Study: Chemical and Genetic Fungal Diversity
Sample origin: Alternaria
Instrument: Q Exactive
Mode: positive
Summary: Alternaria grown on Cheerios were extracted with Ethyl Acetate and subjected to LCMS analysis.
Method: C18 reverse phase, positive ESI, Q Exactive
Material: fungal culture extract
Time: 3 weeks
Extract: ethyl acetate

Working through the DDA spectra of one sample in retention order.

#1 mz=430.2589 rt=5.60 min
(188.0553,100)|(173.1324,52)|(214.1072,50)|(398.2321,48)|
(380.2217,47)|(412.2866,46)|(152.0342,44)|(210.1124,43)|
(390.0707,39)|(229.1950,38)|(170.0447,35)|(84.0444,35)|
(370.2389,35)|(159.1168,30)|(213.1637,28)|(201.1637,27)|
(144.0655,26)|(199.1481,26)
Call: Likely formula C25H35NO5 ([M+H]+, ion C25H36NO5+). Estimated probability 0.92.
Assigned peaks: 398.2321 = C24H32NO4+ (CH4O lost); 380.2217 = C24H30NO3+ (CH6O2 lost); 370.2389 = C23H32NO3+ (C2H4O2 lost); 229.1950 = C17H25+; 214.1072 = C10H16NO4+; 213.1637 = C16H21+; 210.1124 = C11H16NO3+; 201.1637 = C15H21+; 199.1481 = C15H19+; 188.0553 = C7H10NO5+; 173.1324 = C13H17+; 170.0447 = C7H8NO4+; 159.1168 = C12H15+; 152.0342 = C7H6NO3+; 144.0655 = C6H10NO3+; 84.0444 = C4H6NO+

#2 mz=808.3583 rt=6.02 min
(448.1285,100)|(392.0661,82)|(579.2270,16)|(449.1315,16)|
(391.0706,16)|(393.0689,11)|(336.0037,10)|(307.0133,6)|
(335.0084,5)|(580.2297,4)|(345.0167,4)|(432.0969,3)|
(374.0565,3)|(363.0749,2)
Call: No annotation.

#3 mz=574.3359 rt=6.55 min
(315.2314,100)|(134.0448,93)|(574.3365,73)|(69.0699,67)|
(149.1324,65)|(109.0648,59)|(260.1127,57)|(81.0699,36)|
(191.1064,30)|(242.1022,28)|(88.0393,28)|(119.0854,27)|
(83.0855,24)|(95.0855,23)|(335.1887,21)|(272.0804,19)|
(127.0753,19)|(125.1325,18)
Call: The ion is C32H48NO8+. Estimated probability 0.97.
Assigned peaks: 574.3365 = C32H48NO8+ precursor; 335.1887 = C22H25NO2+•; 315.2314 = C21H31O2+; 260.1127 = C11H18NO6+; 242.1022 = C11H16NO5+; 191.1064 = C12H15O2+; 149.1324 = C11H17+; 134.0448 = C4H8NO4+; 127.0753 = C7H11O2+; 125.1325 = C9H17+; 119.0854 = C9H11+; 109.0648 = C7H9O+; 95.0855 = C7H11+; 88.0393 = C3H6NO2+; 83.0855 = C6H11+; 81.0699 = C6H9+; 69.0699 = C5H9+

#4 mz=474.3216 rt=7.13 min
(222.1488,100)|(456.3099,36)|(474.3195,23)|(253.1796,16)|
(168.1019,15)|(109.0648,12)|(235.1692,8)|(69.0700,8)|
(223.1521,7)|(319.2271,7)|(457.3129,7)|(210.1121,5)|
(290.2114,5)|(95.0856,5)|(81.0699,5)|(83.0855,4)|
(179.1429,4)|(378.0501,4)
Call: The ion is C28H44NO5+. Estimated probability 0.99.
Assigned peaks: 474.3195 = C28H44NO5+ precursor; 456.3099 = C28H42NO4+ (H2O lost); 319.2271 = C20H31O3+ (C8H13NO2 lost); 290.2114 = C18H28NO2+ (C10H16O3 lost); 253.1796 = C15H25O3+; 235.1692 = C15H23O2+; 222.1488 = C13H20NO2+; 210.1121 = C11H16NO3+; 179.1429 = C12H19O+; 168.1019 = C9H14NO2+; 109.0648 = C7H9O+; 95.0856 = C7H11+; 83.0855 = C6H11+; 81.0699 = C6H9+; 69.0700 = C5H9+

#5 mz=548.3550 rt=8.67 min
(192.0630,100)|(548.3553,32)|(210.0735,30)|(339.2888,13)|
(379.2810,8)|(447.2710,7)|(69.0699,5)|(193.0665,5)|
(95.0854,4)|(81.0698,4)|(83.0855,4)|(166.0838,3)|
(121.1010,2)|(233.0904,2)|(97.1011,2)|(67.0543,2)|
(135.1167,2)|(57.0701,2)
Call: Likely formula C29H51NO7 ([M+Na]+, ion C29H51NNaO7+). Estimated probability 0.94.
Assigned peaks: 548.3553 = C29H51NNaO7+ precursor; 447.2710 = C24H40NaO6+ (C5H11NO lost); 379.2810 = C21H40NaO4+ (C8H11NO3 lost); 339.2888 = C21H39O3+; 210.0735 = C8H13NNaO4+; 192.0630 = C8H11NNaO3+; 69.0699 = C5H9+

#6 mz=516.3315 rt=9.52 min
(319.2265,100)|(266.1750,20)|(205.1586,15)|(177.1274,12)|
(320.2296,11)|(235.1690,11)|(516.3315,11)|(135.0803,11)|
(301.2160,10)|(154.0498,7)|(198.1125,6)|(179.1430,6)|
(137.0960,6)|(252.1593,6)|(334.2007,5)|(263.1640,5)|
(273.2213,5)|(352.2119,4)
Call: Best ion formula, uncertain: C30H46NO6+. Estimated probability 0.90.
Assigned peaks: 516.3315 = C30H46NO6+ precursor; 352.2119 = C19H30NO5+ (C11H16O lost); 334.2007 = C19H28NO4+ (C11H18O2 lost); 319.2265 = C20H31O3+ (C10H15NO3 lost); 301.2160 = C20H29O2+; 273.2213 = C19H29O+; 266.1750 = C15H24NO3+; 263.1640 = C16H23O3+; 252.1593 = C14H22NO3+; 235.1690 = C15H23O2+; 205.1586 = C14H21O+; 198.1125 = C10H16NO3+; 179.1430 = C12H19O+; 177.1274 = C12H17O+; 154.0498 = C7H8NO3+; 137.0960 = C9H13O+; 135.0803 = C9H11O+
